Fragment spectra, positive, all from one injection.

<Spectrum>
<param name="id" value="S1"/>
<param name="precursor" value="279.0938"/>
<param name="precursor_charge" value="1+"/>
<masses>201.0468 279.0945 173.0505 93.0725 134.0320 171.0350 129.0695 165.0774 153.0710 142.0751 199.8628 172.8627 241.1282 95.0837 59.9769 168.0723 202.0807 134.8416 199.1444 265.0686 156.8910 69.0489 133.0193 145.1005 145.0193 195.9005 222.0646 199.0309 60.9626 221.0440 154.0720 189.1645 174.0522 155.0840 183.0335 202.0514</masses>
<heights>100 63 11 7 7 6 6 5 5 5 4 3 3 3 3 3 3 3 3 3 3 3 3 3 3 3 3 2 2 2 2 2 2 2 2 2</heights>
<ion>"C12H10OP+ from *P(=O)(c1ccccc1)c1ccccc1" "precursor" "" "" "" "" "" "" "" "" "" "" "" "" "" "" "" "" "" "" "" "" "" "" "" "" "" "" "" "" "" "" "" "" "" ""</ion>
</Spectrum>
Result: Triphenylphosphine oxide, O=P(c1ccccc1)(c1ccccc1)c1ccccc1; C18H15OP, [M+H]+. No standard was run. Class: Benzene and substituted derivatives. Estimated probability 1.00. Retention 11.1 min. CE 15.
Possible structures for C18H15OP [M+H]+ (probability): 1.00 Triphenylphosphine oxide, O=P(c1ccccc1)(c1ccccc1)c1ccccc1; 0.00 none of these

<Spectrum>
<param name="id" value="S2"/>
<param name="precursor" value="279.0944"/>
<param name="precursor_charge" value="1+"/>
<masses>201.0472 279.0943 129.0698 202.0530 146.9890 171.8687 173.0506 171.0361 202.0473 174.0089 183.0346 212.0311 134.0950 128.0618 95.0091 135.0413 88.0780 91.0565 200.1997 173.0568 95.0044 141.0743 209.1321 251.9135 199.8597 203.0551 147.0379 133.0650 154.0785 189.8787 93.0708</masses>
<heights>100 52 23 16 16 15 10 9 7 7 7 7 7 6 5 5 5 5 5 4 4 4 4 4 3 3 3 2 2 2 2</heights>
<ion>"C12H10OP+ from *P(=O)(c1ccccc1)c1ccccc1" "precursor" "" "" "" "" "" "" "" "" "" "" "" "" "" "" "" "" "" "" "" "" "" "" "" "" "" "" "" "" ""</ion>
</Spectrum>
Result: Triphenylphosphine oxide, O=P(c1ccccc1)(c1ccccc1)c1ccccc1; C18H15OP, [M+H]+. No standard was run. Estimated probability 1.00. Retention 11.1 min. CE 15.
Possible structures for C18H15OP [M+H]+ (probability): 1.00 Triphenylphosphine oxide, O=P(c1ccccc1)(c1ccccc1)c1ccccc1; 0.00 none of these

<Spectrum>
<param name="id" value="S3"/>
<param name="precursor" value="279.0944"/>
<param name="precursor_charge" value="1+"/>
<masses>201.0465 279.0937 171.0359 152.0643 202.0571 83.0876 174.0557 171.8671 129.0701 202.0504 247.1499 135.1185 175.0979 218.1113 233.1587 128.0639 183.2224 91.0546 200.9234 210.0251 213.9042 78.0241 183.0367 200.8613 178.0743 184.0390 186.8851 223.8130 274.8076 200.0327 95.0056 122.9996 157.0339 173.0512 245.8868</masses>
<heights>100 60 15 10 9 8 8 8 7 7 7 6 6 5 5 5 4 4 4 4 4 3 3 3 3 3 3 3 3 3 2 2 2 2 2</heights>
<ion>"C12H10OP+ from *P(=O)(c1ccccc1)c1ccccc1" "precursor" "" "" "" "" "" "" "" "" "" "" "" "" "" "" "" "" "" "" "" "" "" "" "" "" "" "" "" "" "" "" "" "" ""</ion>
</Spectrum>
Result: Triphenylphosphine oxide, O=P(c1ccccc1)(c1ccccc1)c1ccccc1; C18H15OP, [M+H]+. No standard was run. Estimated probability 1.00. Retention 11.3 min. CE 15.
Possible structures for C18H15OP [M+H]+ (probability): 1.00 Triphenylphosphine oxide, O=P(c1ccccc1)(c1ccccc1)c1ccccc1; 0.00 none of these

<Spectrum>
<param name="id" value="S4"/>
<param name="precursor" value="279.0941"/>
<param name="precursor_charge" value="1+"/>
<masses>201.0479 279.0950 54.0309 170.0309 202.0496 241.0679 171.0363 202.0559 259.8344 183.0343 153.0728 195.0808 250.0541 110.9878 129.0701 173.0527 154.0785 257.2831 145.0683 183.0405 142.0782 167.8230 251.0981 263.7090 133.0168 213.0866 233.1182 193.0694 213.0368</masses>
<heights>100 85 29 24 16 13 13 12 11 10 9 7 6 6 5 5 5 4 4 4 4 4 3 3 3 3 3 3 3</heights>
<ion>"C12H10OP+ from *P(=O)(c1ccccc1)c1ccccc1" "precursor" "" "" "" "" "" "" "" "" "" "" "" "" "" "" "" "" "" "" "" "" "" "" "" "" "" "" ""</ion>
</Spectrum>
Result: Triphenylphosphine oxide, O=P(c1ccccc1)(c1ccccc1)c1ccccc1; C18H15OP, [M+H]+. No standard was run. Class: Benzene and substituted derivatives. Estimated probability 1.00. Retention 11.4 min. CE 15.
Possible structures for C18H15OP [M+H]+ (probability): 1.00 Triphenylphosphine oxide, O=P(c1ccccc1)(c1ccccc1)c1ccccc1; 0.00 none of these

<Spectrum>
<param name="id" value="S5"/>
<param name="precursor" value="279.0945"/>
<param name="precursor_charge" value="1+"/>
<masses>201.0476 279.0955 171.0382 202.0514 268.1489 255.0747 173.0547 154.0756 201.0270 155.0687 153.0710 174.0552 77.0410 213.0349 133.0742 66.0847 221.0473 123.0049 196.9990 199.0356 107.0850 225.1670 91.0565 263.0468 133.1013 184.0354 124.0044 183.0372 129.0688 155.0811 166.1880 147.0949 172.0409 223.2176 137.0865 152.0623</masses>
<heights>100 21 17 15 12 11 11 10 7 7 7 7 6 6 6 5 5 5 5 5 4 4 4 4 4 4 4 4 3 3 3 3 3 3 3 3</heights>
<ion>"C12H10OP+ from *P(=O)(c1ccccc1)c1ccccc1" "precursor" "" "" "" "" "" "" "" "" "" "" "" "" "" "" "" "" "" "" "" "" "" "" "" "" "" "" "" "" "" "" "" "" "" ""</ion>
</Spectrum>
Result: Triphenylphosphine oxide, O=P(c1ccccc1)(c1ccccc1)c1ccccc1; C18H15OP, [M+H]+. No standard was run. Class: Benzene and substituted derivatives. Estimated probability 1.00. Retention 11.6 min. CE 15.
Possible structures for C18H15OP [M+H]+ (probability): 1.00 Triphenylphosphine oxide, O=P(c1ccccc1)(c1ccccc1)c1ccccc1; 0.00 none of these

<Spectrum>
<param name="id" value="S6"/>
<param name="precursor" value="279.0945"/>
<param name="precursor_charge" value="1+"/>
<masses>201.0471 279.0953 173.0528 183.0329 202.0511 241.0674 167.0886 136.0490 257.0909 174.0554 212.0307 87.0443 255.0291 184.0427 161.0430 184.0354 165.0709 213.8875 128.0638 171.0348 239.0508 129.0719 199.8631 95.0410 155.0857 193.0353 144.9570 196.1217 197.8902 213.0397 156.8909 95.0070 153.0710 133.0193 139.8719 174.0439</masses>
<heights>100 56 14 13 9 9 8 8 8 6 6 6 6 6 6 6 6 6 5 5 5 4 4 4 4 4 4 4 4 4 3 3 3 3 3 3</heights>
<ion>"C12H10OP+ from *P(=O)(c1ccccc1)c1ccccc1" "precursor" "" "" "" "" "" "" "" "" "" "" "" "" "" "" "" "" "" "" "" "" "" "" "" "" "" "" "" "" "" "" "" "" "" ""</ion>
</Spectrum>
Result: Triphenylphosphine oxide, O=P(c1ccccc1)(c1ccccc1)c1ccccc1; C18H15OP, [M+H]+. No standard was run. Estimated probability 1.00. Retention 11.6 min. CE 15.
Possible structures for C18H15OP [M+H]+ (probability): 1.00 Triphenylphosphine oxide, O=P(c1ccccc1)(c1ccccc1)c1ccccc1; 0.00 none of these

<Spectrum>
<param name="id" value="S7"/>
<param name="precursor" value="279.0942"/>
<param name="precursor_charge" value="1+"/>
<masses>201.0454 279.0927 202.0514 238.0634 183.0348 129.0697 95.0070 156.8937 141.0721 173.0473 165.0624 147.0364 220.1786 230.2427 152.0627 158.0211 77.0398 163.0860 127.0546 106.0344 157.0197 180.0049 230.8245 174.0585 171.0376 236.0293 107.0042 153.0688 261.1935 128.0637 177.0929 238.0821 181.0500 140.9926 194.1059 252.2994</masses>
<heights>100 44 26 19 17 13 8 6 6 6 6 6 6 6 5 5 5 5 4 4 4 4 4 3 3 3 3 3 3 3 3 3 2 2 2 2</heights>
<ion>"C12H10OP+ from *P(=O)(c1ccccc1)c1ccccc1" "precursor" "" "" "" "" "" "" "" "" "" "" "" "" "" "" "" "" "" "" "" "" "" "" "" "" "" "" "" "" "" "" "" "" "" ""</ion>
</Spectrum>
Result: Triphenylphosphine oxide, O=P(c1ccccc1)(c1ccccc1)c1ccccc1; C18H15OP, [M+H]+. No standard was run. Class: Benzene and substituted derivatives. Estimated probability 0.96. Retention 11.7 min. CE 15.
Possible structures for C18H15OP [M+H]+ (probability): 0.96 Triphenylphosphine oxide, O=P(c1ccccc1)(c1ccccc1)c1ccccc1; 0.04 none of these

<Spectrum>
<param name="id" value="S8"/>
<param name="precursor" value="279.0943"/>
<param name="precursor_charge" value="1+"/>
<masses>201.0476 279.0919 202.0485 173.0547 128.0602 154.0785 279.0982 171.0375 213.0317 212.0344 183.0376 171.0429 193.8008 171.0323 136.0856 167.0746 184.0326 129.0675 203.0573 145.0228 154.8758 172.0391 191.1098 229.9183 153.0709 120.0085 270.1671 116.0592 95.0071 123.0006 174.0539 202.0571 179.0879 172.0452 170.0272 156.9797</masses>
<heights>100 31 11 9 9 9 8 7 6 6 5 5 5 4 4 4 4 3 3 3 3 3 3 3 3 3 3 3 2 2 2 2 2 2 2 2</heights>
<ion>"C12H10OP+ from *P(=O)(c1ccccc1)c1ccccc1" "precursor" "" "" "" "" "" "" "" "" "" "" "" "" "" "" "" "" "" "" "" "" "" "" "" "" "" "" "" "" "" "" "" "" "" ""</ion>
</Spectrum>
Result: Triphenylphosphine oxide, O=P(c1ccccc1)(c1ccccc1)c1ccccc1; C18H15OP, [M+H]+. No standard was run. Estimated probability 1.00. Retention 11.7 min. CE 15.
Possible structures for C18H15OP [M+H]+ (probability): 1.00 Triphenylphosphine oxide, O=P(c1ccccc1)(c1ccccc1)c1ccccc1; 0.00 none of these

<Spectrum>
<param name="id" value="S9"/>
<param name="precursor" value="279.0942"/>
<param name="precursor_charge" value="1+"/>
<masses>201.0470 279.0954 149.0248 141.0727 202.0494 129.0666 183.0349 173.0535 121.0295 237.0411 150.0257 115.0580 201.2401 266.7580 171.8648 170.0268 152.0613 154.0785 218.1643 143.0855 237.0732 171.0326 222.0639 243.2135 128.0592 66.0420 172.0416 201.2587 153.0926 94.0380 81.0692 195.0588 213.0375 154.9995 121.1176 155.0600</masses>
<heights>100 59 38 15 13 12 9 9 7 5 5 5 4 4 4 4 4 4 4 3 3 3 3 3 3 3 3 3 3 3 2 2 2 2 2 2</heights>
<ion>"C12H10OP+ from *P(=O)(c1ccccc1)c1ccccc1" "precursor" "" "" "" "" "" "" "" "" "" "" "" "" "" "" "" "" "" "" "" "" "" "" "" "" "" "" "" "" "" "" "" "" "" ""</ion>
</Spectrum>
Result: Triphenylphosphine oxide, O=P(c1ccccc1)(c1ccccc1)c1ccccc1; C18H15OP, [M+H]+. No standard was run. Estimated probability 1.00. Retention 12.2 min. CE 15.
Possible structures for C18H15OP [M+H]+ (probability): 1.00 Triphenylphosphine oxide, O=P(c1ccccc1)(c1ccccc1)c1ccccc1; 0.00 none of these

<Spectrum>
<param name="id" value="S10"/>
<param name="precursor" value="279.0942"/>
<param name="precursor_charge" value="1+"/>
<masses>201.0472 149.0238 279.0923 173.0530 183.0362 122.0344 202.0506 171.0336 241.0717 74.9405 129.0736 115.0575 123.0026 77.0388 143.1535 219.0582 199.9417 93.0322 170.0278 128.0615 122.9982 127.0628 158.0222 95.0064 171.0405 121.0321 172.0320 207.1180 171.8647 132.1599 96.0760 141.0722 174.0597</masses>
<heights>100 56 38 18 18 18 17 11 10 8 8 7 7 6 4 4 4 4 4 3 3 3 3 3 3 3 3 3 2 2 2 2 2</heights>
<ion>"C12H10OP+ from *P(=O)(c1ccccc1)c1ccccc1" "" "precursor" "" "" "" "" "" "" "" "" "" "" "" "" "" "" "" "" "" "" "" "" "" "" "" "" "" "" "" "" "" ""</ion>
</Spectrum>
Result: Triphenylphosphine oxide, O=P(c1ccccc1)(c1ccccc1)c1ccccc1; C18H15OP, [M+H]+. No standard was run. Class: Benzene and substituted derivatives. Estimated probability 1.00. Retention 12.2 min. CE 15.
Possible structures for C18H15OP [M+H]+ (probability): 1.00 Triphenylphosphine oxide, O=P(c1ccccc1)(c1ccccc1)c1ccccc1; 0.00 none of these

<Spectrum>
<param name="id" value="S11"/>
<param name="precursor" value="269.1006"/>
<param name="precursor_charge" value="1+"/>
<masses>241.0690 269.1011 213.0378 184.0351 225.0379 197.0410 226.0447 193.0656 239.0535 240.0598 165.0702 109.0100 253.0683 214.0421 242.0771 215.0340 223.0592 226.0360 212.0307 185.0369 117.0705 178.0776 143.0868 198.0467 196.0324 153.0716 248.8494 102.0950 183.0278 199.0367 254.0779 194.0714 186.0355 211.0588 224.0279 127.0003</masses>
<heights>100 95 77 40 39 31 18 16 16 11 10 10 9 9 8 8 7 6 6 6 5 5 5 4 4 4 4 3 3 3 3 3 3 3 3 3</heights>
<ion>"C15H13OS+ loss of C2H4" "precursor" "C13H9OS+ loss of C4H8" "" "C14H9OS+ loss of C3H8" "C13H9S+ loss of C4H8O" "" "" "C15H11OS+ loss of C2H6" "" "" "" "C16H13OS+ loss of CH4" "" "" "" "C15H11S+ loss of C2H6O" "" "" "" "" "" "" "" "" "" "" "" "" "" "" "" "" "C14H11S+ loss of C3H6O" "" ""</ion>
</Spectrum>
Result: Level 3: C17H16OS | [M+H]+ | 2,4-Diethyl-thioxanthen-9-one or isomer | CCc1cc(CC)c2sc3ccccc3c(=O)c2c1. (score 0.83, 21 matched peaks). Retention 12.9 min. CE 15.

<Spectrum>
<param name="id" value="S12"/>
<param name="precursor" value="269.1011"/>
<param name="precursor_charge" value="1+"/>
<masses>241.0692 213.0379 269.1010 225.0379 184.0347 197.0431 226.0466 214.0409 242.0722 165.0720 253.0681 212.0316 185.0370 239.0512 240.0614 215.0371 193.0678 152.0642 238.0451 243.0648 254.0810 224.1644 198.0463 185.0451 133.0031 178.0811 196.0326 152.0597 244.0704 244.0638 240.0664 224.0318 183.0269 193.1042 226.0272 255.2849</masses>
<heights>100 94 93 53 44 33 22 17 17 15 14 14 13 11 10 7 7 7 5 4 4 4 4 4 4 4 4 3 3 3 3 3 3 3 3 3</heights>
<ion>"C15H13OS+ loss of C2H4" "C13H9OS+ loss of C4H8" "precursor" "C14H9OS+ loss of C3H8" "" "C13H9S+ loss of C4H8O" "" "" "" "C10H13S+ loss of C7H4O" "C16H13OS+ loss of CH4" "" "" "C15H11OS+ loss of C2H6" "" "" "C11H13OS+ loss of C6H4" "" "" "" "" "" "" "" "" "" "" "" "" "" "" "" "" "" "" ""</ion>
</Spectrum>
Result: 2,4-Diethyl-thioxanthen-9-one, CCc1cc(CC)c2sc3ccccc3c(=O)c2c1; C17H16OS, [M+H]+. No standard was run. Estimated probability 0.90. Retention 12.9 min. CE 15.
Possible structures for C17H16OS [M+H]+ (probability): 0.90 2,4-Diethyl-thioxanthen-9-one, CCc1cc(CC)c2sc3ccccc3c(=O)c2c1; 0.10 none of these

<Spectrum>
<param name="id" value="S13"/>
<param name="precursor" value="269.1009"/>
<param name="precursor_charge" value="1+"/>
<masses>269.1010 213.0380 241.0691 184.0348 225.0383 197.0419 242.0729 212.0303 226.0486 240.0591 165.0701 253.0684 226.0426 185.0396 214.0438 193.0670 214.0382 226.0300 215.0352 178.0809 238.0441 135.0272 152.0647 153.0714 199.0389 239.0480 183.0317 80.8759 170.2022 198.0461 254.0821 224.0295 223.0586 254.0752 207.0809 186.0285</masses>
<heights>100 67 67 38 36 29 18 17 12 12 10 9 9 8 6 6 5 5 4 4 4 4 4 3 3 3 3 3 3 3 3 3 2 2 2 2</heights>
<ion>"precursor" "C13H9OS+ loss of C4H8" "C15H13OS+ loss of C2H4" "" "C14H9OS+ loss of C3H8" "C13H9S+ loss of C4H8O" "" "" "" "" "" "C16H13OS+ loss of CH4" "" "" "" "C11H13OS+ loss of C6H4" "" "" "" "" "" "C8H7S+ loss of C9H10O" "" "" "" "" "" "" "" "" "" "" "C15H11S+ loss of C2H6O" "" "" ""</ion>
</Spectrum>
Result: Level 3: C17H16OS | [M+H]+ | 2,4-Diethyl-thioxanthen-9-one or isomer | CCc1cc(CC)c2sc3ccccc3c(=O)c2c1. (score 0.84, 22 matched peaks). Retention 13.1 min. CE 15.

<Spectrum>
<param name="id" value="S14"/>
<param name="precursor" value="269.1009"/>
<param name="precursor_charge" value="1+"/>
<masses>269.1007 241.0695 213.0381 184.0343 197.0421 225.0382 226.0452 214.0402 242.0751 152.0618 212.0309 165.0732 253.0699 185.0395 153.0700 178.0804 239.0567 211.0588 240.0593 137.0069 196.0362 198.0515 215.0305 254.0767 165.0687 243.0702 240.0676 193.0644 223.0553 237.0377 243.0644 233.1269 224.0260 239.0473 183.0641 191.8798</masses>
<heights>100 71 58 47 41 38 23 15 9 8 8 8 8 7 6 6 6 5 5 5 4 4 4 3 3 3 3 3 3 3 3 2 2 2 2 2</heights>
<ion>"precursor" "C15H13OS+ loss of C2H4" "C13H9OS+ loss of C4H8" "" "C13H9S+ loss of C4H8O" "C14H9OS+ loss of C3H8" "" "" "" "" "" "" "C16H13OS+ loss of CH4" "" "" "" "" "C14H11S+ loss of C3H6O" "" "C7H5OS+ loss of C10H12" "" "" "" "" "" "" "" "C14H9O+ loss of C3H8S" "C15H11S+ loss of C2H6O" "" "" "" "" "" "" ""</ion>
</Spectrum>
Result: Putatively 2,4-Diethyl-thioxanthen-9-one (C17H16OS, [M+H]+): CCc1cc(CC)c2sc3ccccc3c(=O)c2c1. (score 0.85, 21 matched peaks). Retention 13.1 min. CE 15.

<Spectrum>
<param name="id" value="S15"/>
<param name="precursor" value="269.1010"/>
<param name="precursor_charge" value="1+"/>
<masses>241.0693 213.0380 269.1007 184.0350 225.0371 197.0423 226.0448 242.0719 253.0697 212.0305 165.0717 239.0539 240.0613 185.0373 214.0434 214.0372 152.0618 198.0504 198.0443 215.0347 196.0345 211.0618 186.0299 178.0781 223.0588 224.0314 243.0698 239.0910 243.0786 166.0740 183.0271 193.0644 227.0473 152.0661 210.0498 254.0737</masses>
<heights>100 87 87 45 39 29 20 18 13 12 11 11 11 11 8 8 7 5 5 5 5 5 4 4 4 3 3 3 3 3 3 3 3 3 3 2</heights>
<ion>"C15H13OS+ loss of C2H4" "C13H9OS+ loss of C4H8" "precursor" "" "C14H9OS+ loss of C3H8" "C13H9S+ loss of C4H8O" "" "" "C16H13OS+ loss of CH4" "" "" "C15H11OS+ loss of C2H6" "" "" "" "" "" "" "" "" "" "" "" "" "C15H11S+ loss of C2H6O" "" "" "" "" "" "" "C14H9O+ loss of C3H8S" "" "" "" ""</ion>
</Spectrum>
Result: [M+H]+ of 2,4-Diethyl-thioxanthen-9-one (C17H16OS); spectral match. CCc1cc(CC)c2sc3ccccc3c(=O)c2c1. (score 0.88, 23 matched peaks). Retention 13.2 min. CE 15.

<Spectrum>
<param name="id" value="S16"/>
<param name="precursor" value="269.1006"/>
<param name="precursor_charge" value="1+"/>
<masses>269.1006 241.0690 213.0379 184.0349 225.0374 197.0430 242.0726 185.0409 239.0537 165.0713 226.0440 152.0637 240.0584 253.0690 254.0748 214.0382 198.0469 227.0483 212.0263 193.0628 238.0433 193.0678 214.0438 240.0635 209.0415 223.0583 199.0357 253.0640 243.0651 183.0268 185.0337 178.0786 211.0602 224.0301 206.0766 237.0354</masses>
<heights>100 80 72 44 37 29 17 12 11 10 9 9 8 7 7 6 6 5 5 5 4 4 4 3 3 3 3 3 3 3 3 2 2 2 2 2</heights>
<ion>"precursor" "C15H13OS+ loss of C2H4" "C13H9OS+ loss of C4H8" "" "C14H9OS+ loss of C3H8" "C13H9S+ loss of C4H8O" "" "" "C15H11OS+ loss of C2H6" "" "" "" "" "C16H13OS+ loss of CH4" "" "" "" "" "" "C14H9O+ loss of C3H8S" "" "C11H13OS+ loss of C6H4" "" "" "" "C15H11S+ loss of C2H6O" "" "" "" "" "" "" "" "" "" ""</ion>
</Spectrum>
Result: Neutral formula C17H16OS ([M+H]+); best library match 2,4-Diethyl-thioxanthen-9-one, SMILES CCc1cc(CC)c2sc3ccccc3c(=O)c2c1. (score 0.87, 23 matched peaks). Retention 13.2 min. CE 15.

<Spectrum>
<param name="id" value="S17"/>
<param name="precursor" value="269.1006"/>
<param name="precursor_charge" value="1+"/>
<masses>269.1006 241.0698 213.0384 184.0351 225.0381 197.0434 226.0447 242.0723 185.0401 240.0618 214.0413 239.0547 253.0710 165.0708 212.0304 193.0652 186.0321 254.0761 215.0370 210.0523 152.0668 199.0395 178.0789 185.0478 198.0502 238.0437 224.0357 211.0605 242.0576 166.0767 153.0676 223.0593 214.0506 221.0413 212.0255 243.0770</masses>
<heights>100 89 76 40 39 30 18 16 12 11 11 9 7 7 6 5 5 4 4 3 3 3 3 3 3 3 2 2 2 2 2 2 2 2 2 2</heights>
<ion>"precursor" "C15H13OS+ loss of C2H4" "C13H9OS+ loss of C4H8" "" "C14H9OS+ loss of C3H8" "C13H9S+ loss of C4H8O" "" "" "" "" "" "" "" "" "" "" "" "" "" "" "" "" "" "" "" "" "" "" "" "" "" "C15H11S+ loss of C2H6O" "" "" "" ""</ion>
</Spectrum>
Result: 2,4-Diethyl-thioxanthen-9-one, C17H16OS, [M+H]+, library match (level 2). SMILES CCc1cc(CC)c2sc3ccccc3c(=O)c2c1. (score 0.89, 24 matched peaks). Retention 13.2 min. CE 15.

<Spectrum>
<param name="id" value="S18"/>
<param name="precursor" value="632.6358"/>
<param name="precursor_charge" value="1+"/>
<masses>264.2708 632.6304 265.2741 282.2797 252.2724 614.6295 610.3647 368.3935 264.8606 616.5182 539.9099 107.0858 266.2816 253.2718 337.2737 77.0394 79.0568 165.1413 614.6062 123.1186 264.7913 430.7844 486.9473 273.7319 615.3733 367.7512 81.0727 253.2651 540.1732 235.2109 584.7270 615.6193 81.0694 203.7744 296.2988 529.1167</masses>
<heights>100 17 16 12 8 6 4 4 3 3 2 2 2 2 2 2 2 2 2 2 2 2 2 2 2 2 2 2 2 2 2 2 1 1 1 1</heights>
<ion>"" "precursor" "" "C18H36NO+" "" "" "" "" "" "" "" "" "" "" "" "" "" "" "" "" "" "" "" "" "" "" "" "" "" "" "" "" "" "" "" ""</ion>
</Spectrum>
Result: Cer 18:1;O2/24:0, C42H83NO3, [M+H-H2O]+; ceramide by its class-specific fragments. Double-bond positions are not determined. Retention 13.3 min. CE 15.

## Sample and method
Instrument: Waters SYNAPT G2-S
